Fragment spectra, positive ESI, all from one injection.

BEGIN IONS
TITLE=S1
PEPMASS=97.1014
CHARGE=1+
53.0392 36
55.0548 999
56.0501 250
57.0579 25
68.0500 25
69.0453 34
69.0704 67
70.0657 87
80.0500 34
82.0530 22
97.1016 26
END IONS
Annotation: Ion formula C7H13+; adduct and structure open. Possibly formed in the source. Retention 14.2 min.
Fragment ions: 55.0548 C4H7+ | 69.0704 C5H9+ | 97.1016 precursor

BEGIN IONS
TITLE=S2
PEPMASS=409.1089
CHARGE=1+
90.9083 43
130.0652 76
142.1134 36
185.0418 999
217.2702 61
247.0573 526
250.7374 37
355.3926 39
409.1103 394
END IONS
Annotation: C17H22NaO10+; most likely C17H22O10 as [M+Na]+. No structure assigned. Retention 6.2 min.
Fragment ions: 185.0418 C6H10NaO5+ | 247.0573 C11H12NaO5+ | 409.1103 precursor

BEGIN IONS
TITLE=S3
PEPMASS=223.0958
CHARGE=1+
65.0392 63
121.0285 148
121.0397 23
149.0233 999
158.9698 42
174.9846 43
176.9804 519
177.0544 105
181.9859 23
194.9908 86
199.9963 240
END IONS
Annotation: Diethyl phthalate, CCOC(=O)c1ccccc1C(=O)OCC or a close isomer (C12H14O4, [M+H]+). Likely class: Benzene and substituted derivatives. Retention 12.1 min.
Candidates for C12H14O4 [M+H]+, with the chance of each: Diethyl phthalate, CCOC(=O)c1ccccc1C(=O)OCC, p=0.48 | other, p=0.52
Fragment ions: 65.0392 C5H5+ | 121.0285 C7H5O2+ | 149.0233 C8H5O3+ | 177.0544 C10H9O3+

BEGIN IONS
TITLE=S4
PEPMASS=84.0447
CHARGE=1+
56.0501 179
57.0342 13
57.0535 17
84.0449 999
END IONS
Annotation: Ion formula C4H6NO+; adduct and structure open. Retention 13.3 min.
Fragment ions: 56.0501 C3H6N+ | 57.0342 C3H5O+ | 84.0449 precursor

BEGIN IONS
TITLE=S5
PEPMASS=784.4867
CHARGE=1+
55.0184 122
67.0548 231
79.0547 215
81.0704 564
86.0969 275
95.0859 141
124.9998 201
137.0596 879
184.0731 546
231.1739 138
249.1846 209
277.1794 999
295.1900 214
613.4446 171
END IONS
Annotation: Formula only (level 4): ion C45H71NO8P+; adduct uncertain. Retention 11.8 min.
Fragment ions: 55.0184 C3H3O+ | 67.0548 C5H7+ | 79.0547 C6H7+ | 81.0704 C6H9+ | 86.0969 C5H12N+ | 95.0859 C7H11+ | 124.9998 C2H6O4P+ | 137.0596 C8H9O2+ | 184.0731 C5H15NO4P+ | 231.1739 C16H23O+ | 249.1846 C16H25O2+ | 277.1794 C17H25O3+ | 295.1900 C17H27O4+

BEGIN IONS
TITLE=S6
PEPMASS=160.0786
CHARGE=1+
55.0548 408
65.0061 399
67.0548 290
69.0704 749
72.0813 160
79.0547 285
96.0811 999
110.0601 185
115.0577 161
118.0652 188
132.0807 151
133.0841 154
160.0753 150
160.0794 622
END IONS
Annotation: Ion formula C7H14NOS+; adduct and structure open. Retention 5.6 min.
Fragment ions: 55.0548 C4H7+ | 65.0061 CH5OS+ | 67.0548 C5H7+ | 69.0704 C5H9+ | 72.0813 C4H10N+ | 79.0547 C6H7+ | 96.0811 C6H10N+ | 110.0601 C6H8NO+ | 115.0577 C6H11S+ | 160.0794 precursor

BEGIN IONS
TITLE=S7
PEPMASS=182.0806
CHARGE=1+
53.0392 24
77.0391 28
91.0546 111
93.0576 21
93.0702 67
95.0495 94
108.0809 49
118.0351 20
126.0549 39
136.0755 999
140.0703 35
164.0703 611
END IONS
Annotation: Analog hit: 3,4-dihydroxyphenylglycol | OCC(O)c1ccc(O)c(O)c1 | [M+H-H2O]+ | delta +29.0265 | +CH3N. (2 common, 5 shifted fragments) That gives C9H12NO3+. The formula is firmer than the structure. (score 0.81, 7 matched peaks). Retention 7.6 min.
Fragment ions: 93.0702 C7H9+ | 95.0495 C6H7O+ | 108.0809 C7H10N+ | 136.0755 C8H10NO+ | 140.0703 C7H10NO2+ | 164.0703 C9H10NO2+

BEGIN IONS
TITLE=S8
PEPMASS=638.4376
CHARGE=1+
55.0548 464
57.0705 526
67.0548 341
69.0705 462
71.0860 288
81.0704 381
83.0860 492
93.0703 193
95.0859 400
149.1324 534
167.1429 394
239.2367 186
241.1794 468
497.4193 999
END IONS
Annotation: Ion formula C32H65NO9P+; adduct and structure open. Likely class: Glycerophospholipids. Retention 13.4 min.
Fragment ions: 55.0548 C4H7+ | 57.0705 C4H9+ | 67.0548 C5H7+ | 69.0705 C5H9+ | 71.0860 C5H11+ | 81.0704 C6H9+ | 83.0860 C6H11+ | 93.0703 C7H9+ | 95.0859 C7H11+ | 149.1324 C11H17+ | 167.1429 C11H19O+ | 239.2367 C16H31O+ | 241.1794 C14H25O3+ | 497.4193 C30H57O5+

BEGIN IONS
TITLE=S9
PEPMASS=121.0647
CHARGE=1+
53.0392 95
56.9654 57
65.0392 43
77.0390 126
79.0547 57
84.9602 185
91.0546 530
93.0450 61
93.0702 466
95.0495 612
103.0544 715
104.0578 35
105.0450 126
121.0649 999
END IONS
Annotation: Ion formula C8H9O+; adduct and structure open. Retention 4.2 min.
Fragment ions: 53.0392 C4H5+ | 65.0392 C5H5+ | 77.0390 C6H5+ | 79.0547 C6H7+ | 91.0546 C7H7+ | 93.0702 C7H9+ | 95.0495 C6H7O+ | 103.0544 C8H7+ | 121.0649 precursor

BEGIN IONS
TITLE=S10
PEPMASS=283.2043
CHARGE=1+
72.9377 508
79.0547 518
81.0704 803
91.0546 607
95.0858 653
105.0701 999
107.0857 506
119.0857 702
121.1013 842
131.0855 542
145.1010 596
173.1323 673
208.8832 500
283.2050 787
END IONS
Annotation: Ion formula C20H27O+; adduct and structure open. Retention 13.2 min.
Candidates for C20H26O [M+H]+, with the chance of each: 3,4-didehydroretinal, CC(C=CC=C(C)C=CC1=C(C)C=CCC1(C)C)=CC=O, p=0.20 | CC(C=CC=C(C)C1=CC2=C(C)CCCC2(C)C1)=CC=O, p=0.04 | other, p=0.76
Fragment ions: 79.0547 C6H7+ | 81.0704 C6H9+ | 91.0546 C7H7+ | 95.0858 C7H11+ | 105.0701 C8H9+ | 107.0857 C8H11+ | 119.0857 C9H11+ | 121.1013 C9H13+ | 131.0855 C10H11+ | 145.1010 C11H13+ | 173.1323 C13H17+ | 283.2050 precursor

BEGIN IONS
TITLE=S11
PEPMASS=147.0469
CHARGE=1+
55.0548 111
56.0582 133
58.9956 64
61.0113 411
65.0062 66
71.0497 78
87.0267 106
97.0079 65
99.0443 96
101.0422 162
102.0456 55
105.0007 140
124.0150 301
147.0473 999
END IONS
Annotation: Ion formula C6H11O2S+; adduct and structure open. Retention 4.2 min.
Fragment ions: 55.0548 C4H7+ | 58.9956 C2H3S+ | 61.0113 C2H5S+ | 65.0062 CH5OS+ | 71.0497 C4H7O+ | 87.0267 C4H7S+ | 99.0443 C5H7O2+ | 101.0422 C5H9S+ | 105.0007 C3H5O2S+ | 147.0473 precursor

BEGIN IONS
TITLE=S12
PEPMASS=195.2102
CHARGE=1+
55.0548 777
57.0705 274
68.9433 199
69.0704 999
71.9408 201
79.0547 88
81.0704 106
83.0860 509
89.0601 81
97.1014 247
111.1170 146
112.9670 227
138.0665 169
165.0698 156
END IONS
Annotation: Ion formula C14H27+; adduct and structure open. Retention 14.2 min.
Candidates for C14H28O [M+H-H2O]+, with the chance of each: Tetradecanal, CCCCCCCCCCCCCC=O, p=0.30 | tetradec-4-en-2-ol, CCCCCCCCCC=CCC(C)O, p=0.17 | tetradec-5-en-4-ol, CCCCCCCCC=CC(O)CCC, p=0.05 | other, p=0.48
Fragment ions: 55.0548 C4H7+ | 57.0705 C4H9+ | 69.0704 C5H9+ | 81.0704 C6H9+ | 83.0860 C6H11+ | 97.1014 C7H13+ | 111.1170 C8H15+

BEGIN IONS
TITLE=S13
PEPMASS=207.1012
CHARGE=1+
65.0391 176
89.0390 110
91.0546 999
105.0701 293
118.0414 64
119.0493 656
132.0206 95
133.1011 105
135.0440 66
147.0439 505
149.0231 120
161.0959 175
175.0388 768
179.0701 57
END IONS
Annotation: Ion formula C12H15O3+; adduct and structure open. Retention 8.9 min.
Fragment ions: 65.0391 C5H5+ | 89.0390 C7H5+ | 91.0546 C7H7+ | 105.0701 C8H9+ | 119.0493 C8H7O+ | 133.1011 C10H13+ | 135.0440 C8H7O2+ | 147.0439 C9H7O2+ | 149.0231 C8H5O3+ | 161.0959 C11H13O+ | 179.0701 C10H11O3+

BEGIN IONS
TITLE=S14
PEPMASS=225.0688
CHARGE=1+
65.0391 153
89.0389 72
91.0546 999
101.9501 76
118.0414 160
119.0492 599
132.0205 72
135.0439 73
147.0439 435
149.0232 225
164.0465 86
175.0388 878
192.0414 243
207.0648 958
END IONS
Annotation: Ion formula C10H13N2O2S+; adduct and structure open. Another ion of the same compound would help confirm this. Retention 7.5 min.
Fragment ions: 65.0391 C5H5+ | 89.0389 C7H5+ | 91.0546 C7H7+ | 118.0414 C8H6O+• | 119.0492 C8H7O+ | 135.0439 C8H7O2+ | 147.0439 C9H7O2+

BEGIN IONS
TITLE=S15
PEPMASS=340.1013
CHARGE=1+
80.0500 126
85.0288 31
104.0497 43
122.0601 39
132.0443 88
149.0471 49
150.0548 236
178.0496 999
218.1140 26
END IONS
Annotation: Ion formula C15H18NO8+; adduct and structure open. Likely class: Organooxygen compounds. Retention 6.4 min.
Fragment ions: 80.0500 C5H6N+ | 104.0497 C7H6N+ | 132.0443 C8H6NO+ | 150.0548 C8H8NO2+ | 178.0496 C9H8NO3+

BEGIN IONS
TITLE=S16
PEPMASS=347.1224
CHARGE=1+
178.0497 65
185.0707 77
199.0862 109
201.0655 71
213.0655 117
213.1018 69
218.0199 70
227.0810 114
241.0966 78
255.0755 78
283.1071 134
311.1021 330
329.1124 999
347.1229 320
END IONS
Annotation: C17H19N2O6+; most likely C17H18N2O6 as [M+H]+. No structure assigned. Retention 7.2 min.
Fragment ions: 178.0497 C9H8NO3+ | 185.0707 C11H9N2O+ | 199.0862 C12H11N2O+ | 201.0655 C11H9N2O2+ | 213.0655 C12H9N2O2+ | 213.1018 C13H13N2O+ | 227.0810 C13H11N2O2+ | 241.0966 C14H13N2O2+ | 283.1071 C16H15N2O3+ | 311.1021 C17H15N2O4+ | 329.1124 C17H17N2O5+ | 347.1229 precursor

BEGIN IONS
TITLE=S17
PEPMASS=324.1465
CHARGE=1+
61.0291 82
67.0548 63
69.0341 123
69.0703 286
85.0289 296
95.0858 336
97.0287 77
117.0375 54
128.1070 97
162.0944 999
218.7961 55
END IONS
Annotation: C13H26NO6S+; most likely C13H25NO6S as [M+H]+. No structure assigned. Likely class: Organooxygen compounds. Retention 7.1 min.
Candidates for C13H25NO6S [M+H]+, with the chance of each: CCCCCCC(=NO)SC1OC(CO)C(O)C(O)C1O (in silico), p=0.09 | CC(C)CCCC(=NO)SC1OC(CO)C(O)C(O)C1O (in silico), p=0.03 | other, p=0.88
Fragment ions: 61.0291 C2H5O2+ | 67.0548 C5H7+ | 69.0341 C4H5O+ | 69.0703 C5H9+ | 85.0289 C4H5O2+ | 95.0858 C7H11+ | 97.0287 C5H5O2+ | 117.0375 C5H9OS+ | 128.1070 C7H14NO+ | 162.0944 C7H16NOS+

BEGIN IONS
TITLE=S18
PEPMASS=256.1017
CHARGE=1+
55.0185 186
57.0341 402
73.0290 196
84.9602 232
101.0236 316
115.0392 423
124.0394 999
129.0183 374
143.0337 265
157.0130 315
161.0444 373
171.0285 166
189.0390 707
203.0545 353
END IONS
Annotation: Ion formula C8H18NO8+; adduct and structure open. Retention 3.2 min.
Fragment ions: 55.0185 C3H3O+ | 57.0341 C3H5O+ | 73.0290 C3H5O2+ | 101.0236 C4H5O3+ | 115.0392 C5H7O3+ | 129.0183 C5H5O4+ | 143.0337 C6H7O4+ | 157.0130 C6H5O5+ | 161.0444 C6H9O5+ | 171.0285 C7H7O5+ | 189.0390 C7H9O6+ | 203.0545 C8H11O6+

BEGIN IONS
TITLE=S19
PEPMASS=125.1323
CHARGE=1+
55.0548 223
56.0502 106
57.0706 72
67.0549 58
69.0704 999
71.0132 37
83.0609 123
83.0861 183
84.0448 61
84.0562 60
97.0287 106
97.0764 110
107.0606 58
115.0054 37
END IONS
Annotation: Ion formula C9H17+; adduct and structure open. Retention 14.1 min.
Fragment ions: 55.0548 C4H7+ | 57.0706 C4H9+ | 67.0549 C5H7+ | 69.0704 C5H9+ | 83.0861 C6H11+

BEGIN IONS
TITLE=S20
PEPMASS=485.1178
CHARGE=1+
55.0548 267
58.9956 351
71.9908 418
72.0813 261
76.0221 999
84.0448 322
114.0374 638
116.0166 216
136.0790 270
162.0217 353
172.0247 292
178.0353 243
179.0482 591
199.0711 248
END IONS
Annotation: C16H29N4O7S3+; most likely C16H28N4O7S3 as [M+H]+. No structure assigned. Likely class: Carboxylic acids and derivatives. Retention 5.2 min.
Candidates for C16H28N4O7S3 [M+H]+, with the chance of each: Sulforaphane-glutathione, C[S+]([O-])CCCCN=C(S)SCC(NC(=O)CCC(N)C(=O)O)C(=O)NCC(=O)O, p=0.58 | other, p=0.42
Fragment ions: 55.0548 C4H7+ | 58.9956 C2H3S+ | 71.9908 C2H2NS+ | 72.0813 C4H10N+ | 76.0221 C2H6NS+ | 84.0448 C4H6NO+ | 114.0374 C5H8NS+ | 116.0166 C4H6NOS+ | 136.0790 C5H14NOS+ | 199.0711 C8H11N2O4+

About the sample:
Sample origin: Arabidopsis thaliana
Mass spectrometer: Q Exactive
Time: 0 h after wounding
Setting: far-red enriched light
Genotype: sulfotransferase 2a mutant
Treatment: wounding
Method: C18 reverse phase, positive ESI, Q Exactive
Extract: methanol-water (1:1)
Material: leaves
Title: Athaliana WT mutant 0-6h positive mode
